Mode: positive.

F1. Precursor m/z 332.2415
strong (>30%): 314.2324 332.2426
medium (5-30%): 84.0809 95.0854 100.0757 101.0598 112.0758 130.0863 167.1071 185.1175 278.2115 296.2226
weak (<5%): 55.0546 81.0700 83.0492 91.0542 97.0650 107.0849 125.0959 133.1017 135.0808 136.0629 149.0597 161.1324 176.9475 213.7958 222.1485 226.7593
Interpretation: C17H34NO5+; most likely C17H33NO5 as [M+H]+. No structure assigned. Retention time: 3.7 min.
Peak assignments: m/z 55.0546 C4H7+; m/z 81.0700 C6H9+; m/z 83.0492 C5H7O+; m/z 84.0809 C5H10N+; m/z 91.0542 C7H7+; m/z 95.0854 C7H11+; m/z 97.0650 C6H9O+; m/z 100.0757 C5H10NO+; m/z 101.0598 C5H9O2+; m/z 107.0849 C8H11+; m/z 112.0758 C6H10NO+; m/z 125.0959 C8H13O+; m/z 130.0863 C6H12NO2+; m/z 133.1017 C10H13+; m/z 135.0808 C9H11O+; m/z 149.0597 C9H9O2+; m/z 161.1324 C12H17+; m/z 167.1071 C10H15O2+; m/z 185.1175 C10H17O3+; m/z 278.2115 C17H28NO2+ (loss of 3 H2O); m/z 296.2226 C17H30NO3+ (loss of 2 H2O); m/z 314.2324 C17H32NO4+ (loss of H2O); m/z 332.2426 C17H34NO5+ (precursor)

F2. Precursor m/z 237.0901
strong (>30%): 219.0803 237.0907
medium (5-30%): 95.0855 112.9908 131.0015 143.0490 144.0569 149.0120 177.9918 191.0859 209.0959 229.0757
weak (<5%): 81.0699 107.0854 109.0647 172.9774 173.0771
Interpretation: Ion formula C16H13O2+; adduct and structure open. Retention time: 3.8 min.
Peak assignments: m/z 143.0490 C10H7O+ (loss of C6H6O); m/z 144.0569 C10H8O+•; m/z 191.0859 C15H11+ (loss of CH2O2); m/z 209.0959 C15H13O+ (loss of CO); m/z 219.0803 C16H11O+ (loss of H2O); m/z 237.0907 C16H13O2+ (precursor)

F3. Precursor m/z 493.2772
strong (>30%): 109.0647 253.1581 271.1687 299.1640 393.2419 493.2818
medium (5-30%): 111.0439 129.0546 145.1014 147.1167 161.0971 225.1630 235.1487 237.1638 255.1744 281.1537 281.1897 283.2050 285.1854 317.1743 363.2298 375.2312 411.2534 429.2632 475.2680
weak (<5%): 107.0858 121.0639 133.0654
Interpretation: Ion formula C27H41O8+; adduct and structure open. Retention time: 3.8 min.
Peak assignments: m/z 107.0858 C8H11+; m/z 109.0647 C7H9O+; m/z 111.0439 C6H7O2+; m/z 121.0639 C8H9O+; m/z 129.0546 C6H9O3+; m/z 133.0654 C9H9O+; m/z 145.1014 C11H13+; m/z 147.1167 C11H15+; m/z 161.0971 C11H13O+; m/z 225.1630 C17H21+; m/z 235.1487 C18H19+; m/z 237.1638 C18H21+; m/z 253.1581 C18H21O+; m/z 255.1744 C18H23O+; m/z 271.1687 C18H23O2+; m/z 281.1897 C20H25O+; m/z 283.2050 C20H27O+; m/z 285.1854 C19H25O2+; m/z 299.1640 C19H23O3+; m/z 317.1743 C19H25O4+; m/z 375.2312 C26H31O2+; m/z 393.2419 C26H33O3+; m/z 411.2534 C26H35O4+ (loss of CH6O4); m/z 429.2632 C26H37O5+ (loss of CH2O2 + H2O); m/z 475.2680 C27H39O7+ (loss of H2O); m/z 493.2818 C27H41O8+ (precursor)

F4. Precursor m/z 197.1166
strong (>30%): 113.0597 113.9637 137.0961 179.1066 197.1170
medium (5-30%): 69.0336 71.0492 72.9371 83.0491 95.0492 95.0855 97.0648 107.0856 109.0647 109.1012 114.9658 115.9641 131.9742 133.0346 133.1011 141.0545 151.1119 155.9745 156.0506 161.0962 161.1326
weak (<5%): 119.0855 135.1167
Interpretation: Ion formula C11H17O3+; adduct and structure open. Retention time: 3.8 min.
Peak assignments: m/z 69.0336 C4H5O+; m/z 71.0492 C4H7O+; m/z 83.0491 C5H7O+; m/z 95.0492 C6H7O+; m/z 95.0855 C7H11+; m/z 97.0648 C6H9O+; m/z 107.0856 C8H11+ (loss of C3H6O3); m/z 109.0647 C7H9O+ (loss of C4H8O2); m/z 109.1012 C8H13+ (loss of C3H4O3); m/z 113.0597 C6H9O2+ (loss of C5H8O); m/z 119.0855 C9H11+ (loss of C2H6O3); m/z 133.1011 C10H13+ (loss of CH2O2 + H2O); m/z 135.1167 C10H15+ (loss of CH2O3); m/z 137.0961 C9H13O+ (loss of C2H4O2); m/z 141.0545 C7H9O3+ (loss of C4H8); m/z 151.1119 C10H15O+ (loss of CH2O2); m/z 161.0962 C11H13O+ (loss of 2 H2O); m/z 179.1066 C11H15O2+ (loss of H2O); m/z 197.1170 C11H17O3+ (precursor)

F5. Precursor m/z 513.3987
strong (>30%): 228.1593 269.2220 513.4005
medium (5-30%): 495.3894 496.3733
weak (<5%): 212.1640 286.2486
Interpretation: C27H53N4O5+; most likely C27H52N4O5 as [M+H]+. No structure assigned. Retention time: 3.9 min.
Peak assignments: m/z 212.1640 C12H22NO2+; m/z 228.1593 C12H22NO3+; m/z 269.2220 C15H29N2O2+; m/z 286.2486 C15H32N3O2+; m/z 495.3894 C27H51N4O4+ (loss of H2O); m/z 496.3733 C27H50N3O5+ (loss of NH3); m/z 513.4005 C27H53N4O5+ (precursor)

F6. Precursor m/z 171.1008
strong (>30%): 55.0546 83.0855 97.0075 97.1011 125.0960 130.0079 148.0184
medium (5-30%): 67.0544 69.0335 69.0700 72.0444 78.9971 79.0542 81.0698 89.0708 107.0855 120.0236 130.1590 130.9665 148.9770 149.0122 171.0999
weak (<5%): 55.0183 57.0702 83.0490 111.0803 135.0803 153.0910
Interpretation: Ion formula C9H15O3+; adduct and structure open. Retention time: 3.9 min.
Peak assignments: m/z 55.0183 C3H3O+; m/z 55.0546 C4H7+; m/z 67.0544 C5H7+; m/z 69.0335 C4H5O+; m/z 69.0700 C5H9+; m/z 79.0542 C6H7+ (loss of C3H8O3); m/z 81.0698 C6H9+ (loss of C3H6O3); m/z 83.0490 C5H7O+ (loss of C4H8O2); m/z 83.0855 C6H11+ (loss of C3H4O3); m/z 97.1011 C7H13+ (loss of C2H2O3); m/z 107.0855 C8H11+ (loss of CH2O2 + H2O); m/z 111.0803 C7H11O+ (loss of C2H4O2); m/z 125.0960 C8H13O+ (loss of CH2O2); m/z 135.0803 C9H11O+ (loss of 2 H2O); m/z 171.0999 C9H15O3+ (precursor)

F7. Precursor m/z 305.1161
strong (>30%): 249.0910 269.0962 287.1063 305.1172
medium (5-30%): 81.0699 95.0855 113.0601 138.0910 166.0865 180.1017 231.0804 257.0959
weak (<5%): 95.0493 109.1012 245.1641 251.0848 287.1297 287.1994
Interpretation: Precursor ion composition C20H17O3+; no structure assigned. Retention time: 3.9 min.
Peak assignments: m/z 81.0699 C6H9+; m/z 113.0601 C6H9O2+; m/z 231.0804 C17H11O+ (loss of C3H6O2); m/z 249.0910 C17H13O2+ (loss of C3H4O); m/z 251.0848 C20H11+ (loss of 3 H2O); m/z 257.0959 C19H13O+ (loss of CH4O2); m/z 269.0962 C20H13O+ (loss of 2 H2O); m/z 287.1063 C20H15O2+ (loss of H2O); m/z 305.1172 C20H17O3+ (precursor)

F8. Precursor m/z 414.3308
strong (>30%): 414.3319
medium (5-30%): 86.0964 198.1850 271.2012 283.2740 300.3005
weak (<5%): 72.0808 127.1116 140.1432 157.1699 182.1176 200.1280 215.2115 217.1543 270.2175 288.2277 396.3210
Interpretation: C22H44N3O4+; most likely C22H43N3O4 as [M+H]+. No structure assigned. Likely class: Fatty Acyls. Retention time: 4.0 min.
Peak assignments: m/z 72.0808 C4H10N+; m/z 86.0964 C5H12N+; m/z 127.1116 C8H15O+; m/z 140.1432 C9H18N+; m/z 157.1699 C9H21N2+; m/z 182.1176 C10H16NO2+; m/z 198.1850 C12H24NO+; m/z 215.2115 C12H27N2O+; m/z 217.1543 C10H21N2O3+; m/z 270.2175 C14H28N3O2+; m/z 271.2012 C14H27N2O3+; m/z 283.2740 C17H35N2O+; m/z 300.3005 C17H38N3O+; m/z 396.3210 C22H42N3O3+ (loss of H2O); m/z 414.3319 C22H44N3O4+ (precursor)

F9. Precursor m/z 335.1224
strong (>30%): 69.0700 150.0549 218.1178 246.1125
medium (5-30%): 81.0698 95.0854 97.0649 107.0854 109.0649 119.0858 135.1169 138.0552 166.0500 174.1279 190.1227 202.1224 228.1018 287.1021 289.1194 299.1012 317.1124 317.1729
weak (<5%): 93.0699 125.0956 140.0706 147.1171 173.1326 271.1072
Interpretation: Unassigned. Retention time: 4.0 min.

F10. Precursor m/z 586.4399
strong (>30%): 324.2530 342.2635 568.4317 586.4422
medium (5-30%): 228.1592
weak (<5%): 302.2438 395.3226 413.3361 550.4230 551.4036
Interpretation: Level 4: C31H59N3O7 | [M+H]+. Retention time: 4.2 min.
Peak assignments: m/z 228.1592 C12H22NO3+; m/z 324.2530 C19H34NO3+; m/z 342.2635 C19H36NO4+; m/z 413.3361 C23H45N2O4+; m/z 550.4230 C31H56N3O5+ (loss of 2 H2O); m/z 568.4317 C31H58N3O6+ (loss of H2O); m/z 586.4422 C31H60N3O7+ (precursor)

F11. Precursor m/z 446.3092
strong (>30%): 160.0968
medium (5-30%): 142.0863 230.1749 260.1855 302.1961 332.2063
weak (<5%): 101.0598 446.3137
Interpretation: Tentative composition C23H44NO7+. Retention time: 4.2 min.
Ranked candidates for C23H43NO7 [M+H]+: CCC1CCC(C)C(OC2C(C)CC(C)C(OC3OCC(C)(O)C(NC)C3O)C2O)O1, p=33%; not listed, p=67%
Peak assignments: m/z 142.0863 C7H12NO2+; m/z 160.0968 C7H14NO3+; m/z 230.1749 C12H24NO3+; m/z 260.1855 C13H26NO4+; m/z 302.1961 C15H28NO5+; m/z 332.2063 C16H30NO6+; m/z 446.3137 C23H44NO7+ (precursor)

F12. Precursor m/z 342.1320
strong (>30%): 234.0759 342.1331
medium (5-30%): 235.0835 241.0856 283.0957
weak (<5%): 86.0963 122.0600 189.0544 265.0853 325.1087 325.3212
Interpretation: Tentative composition C19H20NO5+. Retention time: 4.2 min.
Peak assignments: m/z 86.0963 C5H12N+; m/z 122.0600 C7H8NO+; m/z 234.0759 C12H12NO4+; m/z 235.0835 C12H13NO4+•; m/z 241.0856 C15H13O3+; m/z 283.0957 C17H15O4+ (loss of C2H5NO); m/z 342.1331 C19H20NO5+ (precursor)

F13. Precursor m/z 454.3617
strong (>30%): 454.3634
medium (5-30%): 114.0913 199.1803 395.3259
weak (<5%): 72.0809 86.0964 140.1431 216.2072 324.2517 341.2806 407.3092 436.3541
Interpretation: C25H48N3O4+; most likely C25H47N3O4 as [M+H]+. No structure assigned. Retention time: 4.2 min.
Peak assignments: m/z 72.0809 C4H10N+; m/z 86.0964 C5H12N+; m/z 114.0913 C6H12NO+; m/z 140.1431 C9H18N+; m/z 199.1803 C11H23N2O+; m/z 216.2072 C11H26N3O+; m/z 341.2806 C19H37N2O3+; m/z 395.3259 C23H43N2O3+ (loss of C2H5NO); m/z 436.3541 C25H46N3O3+ (loss of H2O); m/z 454.3634 C25H48N3O4+ (precursor)

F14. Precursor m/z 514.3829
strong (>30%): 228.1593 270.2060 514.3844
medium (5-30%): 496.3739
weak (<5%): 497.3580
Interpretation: C27H52N3O6+; most likely C27H51N3O6 as [M+H]+. No structure assigned. Retention time: 4.2 min.
Peak assignments: m/z 228.1593 C12H22NO3+; m/z 270.2060 C15H28NO3+; m/z 496.3739 C27H50N3O5+ (loss of H2O); m/z 514.3844 C27H52N3O6+ (precursor)

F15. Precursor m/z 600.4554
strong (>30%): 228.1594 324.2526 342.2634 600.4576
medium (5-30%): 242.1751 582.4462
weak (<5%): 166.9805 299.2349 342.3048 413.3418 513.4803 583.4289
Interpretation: Formula only (level 4): C32H61N3O7, [M+H]+. Retention time: 4.2 min.
Peak assignments: m/z 228.1594 C12H22NO3+; m/z 242.1751 C13H24NO3+; m/z 324.2526 C19H34NO3+; m/z 342.2634 C19H36NO4+; m/z 582.4462 C32H60N3O6+ (loss of H2O); m/z 600.4576 C32H62N3O7+ (precursor)

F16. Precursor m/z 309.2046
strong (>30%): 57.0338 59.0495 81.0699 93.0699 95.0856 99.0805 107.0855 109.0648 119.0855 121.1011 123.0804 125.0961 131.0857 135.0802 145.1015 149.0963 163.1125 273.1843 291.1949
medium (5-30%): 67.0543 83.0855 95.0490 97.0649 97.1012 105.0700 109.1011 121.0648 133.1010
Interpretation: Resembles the [M+H-H2O]+ spectrum of FA 18:4;O (m/z 275.2006); the precursor differs by +H2O2. (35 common, 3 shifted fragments) Ion formula C18H29O4+. Treat the relationship as a lead only. Retention time: 4.3 min.
Peak assignments: m/z 57.0338 C3H5O+; m/z 67.0543 C5H7+; m/z 81.0699 C6H9+; m/z 83.0855 C6H11+; m/z 93.0699 C7H9+; m/z 95.0490 C6H7O+; m/z 95.0856 C7H11+; m/z 97.0649 C6H9O+; m/z 97.1012 C7H13+; m/z 105.0700 C8H9+; m/z 107.0855 C8H11+; m/z 109.0648 C7H9O+; m/z 109.1011 C8H13+; m/z 119.0855 C9H11+; m/z 121.0648 C8H9O+; m/z 121.1011 C9H13+; m/z 123.0804 C8H11O+; m/z 125.0961 C8H13O+; m/z 131.0857 C10H11+; m/z 133.1010 C10H13+; m/z 135.0802 C9H11O+; m/z 145.1015 C11H13+; m/z 149.0963 C10H13O+; m/z 163.1125 C11H15O+; m/z 291.1949 C18H27O3+ (loss of H2O)

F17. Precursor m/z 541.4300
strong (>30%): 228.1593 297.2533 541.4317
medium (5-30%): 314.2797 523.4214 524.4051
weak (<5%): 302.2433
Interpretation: C29H57N4O5+; most likely C29H56N4O5 as [M+H]+. No structure assigned. Likely class: Fatty Acyls. Retention time: 4.3 min.
Peak assignments: m/z 228.1593 C12H22NO3+; m/z 297.2533 C17H33N2O2+; m/z 314.2797 C17H36N3O2+; m/z 523.4214 C29H55N4O4+ (loss of H2O); m/z 524.4051 C29H54N3O5+ (loss of NH3); m/z 541.4317 C29H57N4O5+ (precursor)

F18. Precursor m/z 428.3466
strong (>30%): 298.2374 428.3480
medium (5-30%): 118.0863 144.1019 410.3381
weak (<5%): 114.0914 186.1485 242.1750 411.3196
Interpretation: Tentative composition C23H46N3O4+. Retention time: 4.3 min.
Ranked candidates for C23H45N3O4 [M+H]+: CC(=O)NCCCCNCCCNC(=O)CCCCCCCCCCCCC(=O)O (in silico), p=18%; not listed, p=82%
Peak assignments: m/z 114.0914 C6H12NO+; m/z 118.0863 C5H12NO2+; m/z 144.1019 C7H14NO2+; m/z 186.1485 C10H20NO2+; m/z 242.1750 C13H24NO3+; m/z 298.2374 C17H32NO3+; m/z 410.3381 C23H44N3O3+ (loss of H2O); m/z 428.3480 C23H46N3O4+ (precursor)

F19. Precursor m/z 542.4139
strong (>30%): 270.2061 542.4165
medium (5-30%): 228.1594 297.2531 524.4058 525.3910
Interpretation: Tentative composition C29H56N3O6+. Retention time: 4.3 min.
Peak assignments: m/z 228.1594 C12H22NO3+; m/z 270.2061 C15H28NO3+; m/z 297.2531 C17H33N2O2+; m/z 524.4058 C29H54N3O5+ (loss of H2O); m/z 525.3910 C29H53N2O6+ (loss of NH3); m/z 542.4165 C29H56N3O6+ (precursor)

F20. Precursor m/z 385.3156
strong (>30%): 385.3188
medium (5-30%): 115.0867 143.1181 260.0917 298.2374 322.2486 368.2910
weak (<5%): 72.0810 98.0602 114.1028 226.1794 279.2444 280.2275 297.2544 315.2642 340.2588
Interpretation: Tentative composition C20H41N4O3+. Retention time: 4.3 min.
Peak assignments: m/z 72.0810 C4H10N+; m/z 114.1028 C5H12N3+; m/z 115.0867 C5H11N2O+; m/z 143.1181 C7H15N2O+; m/z 226.1794 C13H24NO2+; m/z 280.2275 C17H30NO2+; m/z 297.2544 C17H33N2O2+ (loss of C3H8N2O); m/z 298.2374 C17H32NO3+ (loss of C3H9N3); m/z 315.2642 C17H35N2O3+ (loss of C3H6N2); m/z 322.2486 C18H32N3O2+ (loss of C2H9NO); m/z 340.2588 C18H34N3O3+ (loss of C2H7N); m/z 368.2910 C20H38N3O3+ (loss of NH3); m/z 385.3188 C20H41N4O3+ (precursor)

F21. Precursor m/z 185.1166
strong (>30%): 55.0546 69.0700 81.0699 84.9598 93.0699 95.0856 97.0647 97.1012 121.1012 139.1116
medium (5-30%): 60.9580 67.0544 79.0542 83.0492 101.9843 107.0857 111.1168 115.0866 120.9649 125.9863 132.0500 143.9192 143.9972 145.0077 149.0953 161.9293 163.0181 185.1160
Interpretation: Level 3: related to the [M+H]+ ion of Allyl hexanoate, C=CCOC(=O)CCCCC, with +CO (+27.9949 Da). 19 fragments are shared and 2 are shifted. Ion C10H17O3+, neutral C10H16O3. The formula is firmer than the structure. Retention time: 4.3 min.
Peak assignments: m/z 55.0546 C4H7+; m/z 67.0544 C5H7+; m/z 69.0700 C5H9+; m/z 79.0542 C6H7+; m/z 81.0699 C6H9+; m/z 83.0492 C5H7O+; m/z 93.0699 C7H9+ (loss of C3H8O3); m/z 95.0856 C7H11+ (loss of C3H6O3); m/z 97.0647 C6H9O+ (loss of C4H8O2); m/z 97.1012 C7H13+ (loss of C3H4O3); m/z 111.1168 C8H15+ (loss of C2H2O3); m/z 121.1012 C9H13+ (loss of CH2O2 + H2O); m/z 139.1116 C9H15O+ (loss of CH2O2); m/z 149.0953 C10H13O+ (loss of 2 H2O); m/z 185.1160 C10H17O3+ (precursor)

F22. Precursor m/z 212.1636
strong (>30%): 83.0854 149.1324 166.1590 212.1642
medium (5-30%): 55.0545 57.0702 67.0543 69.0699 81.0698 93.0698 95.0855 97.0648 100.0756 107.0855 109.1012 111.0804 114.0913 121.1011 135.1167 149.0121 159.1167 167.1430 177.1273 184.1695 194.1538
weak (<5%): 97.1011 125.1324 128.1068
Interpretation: Ion formula C12H22NO2+; adduct and structure open. Retention time: 4.5 min.
Peak assignments: m/z 55.0545 C4H7+; m/z 57.0702 C4H9+; m/z 67.0543 C5H7+; m/z 69.0699 C5H9+; m/z 81.0698 C6H9+; m/z 83.0854 C6H11+; m/z 93.0698 C7H9+; m/z 95.0855 C7H11+; m/z 97.0648 C6H9O+; m/z 97.1011 C7H13+; m/z 100.0756 C5H10NO+; m/z 107.0855 C8H11+; m/z 109.1012 C8H13+; m/z 111.0804 C7H11O+; m/z 114.0913 C6H12NO+ (loss of C6H10O); m/z 121.1011 C9H13+ (loss of C3H9NO2); m/z 125.1324 C9H17+ (loss of C3H5NO2); m/z 128.1068 C7H14NO+ (loss of C5H8O); m/z 135.1167 C10H15+ (loss of C2H7NO2); m/z 149.1324 C11H17+ (loss of CH5NO2); m/z 159.1167 C12H15+ (loss of 2 H2O + NH3); m/z 166.1590 C11H20N+ (loss of CH2O2); m/z 167.1430 C11H19O+ (loss of CH3NO); m/z 177.1273 C12H17O+ (loss of H2O + NH3); m/z 184.1695 C11H22NO+ (loss of CO); m/z 194.1538 C12H20NO+ (loss of H2O); m/z 212.1642 C12H22NO2+ (precursor)

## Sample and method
Organism or sample type: Equus quagga boehmi
Instrument: Q Exactive
This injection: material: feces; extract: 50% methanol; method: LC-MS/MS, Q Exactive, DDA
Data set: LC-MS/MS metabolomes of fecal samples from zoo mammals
Keywords: Feces
Accession: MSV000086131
